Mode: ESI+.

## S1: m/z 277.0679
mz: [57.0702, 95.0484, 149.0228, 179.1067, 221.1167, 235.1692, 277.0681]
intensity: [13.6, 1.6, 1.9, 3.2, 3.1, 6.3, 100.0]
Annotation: C12H14NaO6+; most likely C12H14O6 as [M+Na]+. No structure assigned. Class: Benzene and substituted derivatives. This ion alone may not settle the call. Estimated probability 0.92. Observed at 13.9 min.
Peak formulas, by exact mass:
  57.0702 = C4H9+
  277.0681 = C12H14NaO6+ (precursor)

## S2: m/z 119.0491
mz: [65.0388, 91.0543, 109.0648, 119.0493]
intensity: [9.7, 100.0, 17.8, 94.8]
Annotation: Composition C8H7O+; not identified further. Estimated probability 1.00. Observed at 16.5 min.
Peak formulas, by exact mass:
  65.0388 = C5H5+ (loss of C3H2O)
  91.0543 = C7H7+ (loss of CO)
  119.0493 = C8H7O+ (precursor)

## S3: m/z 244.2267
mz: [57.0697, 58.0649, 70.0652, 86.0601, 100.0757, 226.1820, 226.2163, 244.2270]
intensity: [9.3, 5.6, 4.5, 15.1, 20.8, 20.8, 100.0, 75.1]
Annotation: C14H30NO2+; most likely C14H29NO2 as [M+H]+. No structure assigned. Estimated probability 0.84. Observed at 16.7 min.
Peak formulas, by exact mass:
  57.0697 = C4H9+
  58.0649 = C3H8N+
  70.0652 = C4H8N+
  86.0601 = C4H8NO+
  100.0757 = C5H10NO+
  226.2163 = C14H28NO+ (loss of H2O)
  244.2270 = C14H30NO2+ (precursor)

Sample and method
Run details: run type: blank
Project: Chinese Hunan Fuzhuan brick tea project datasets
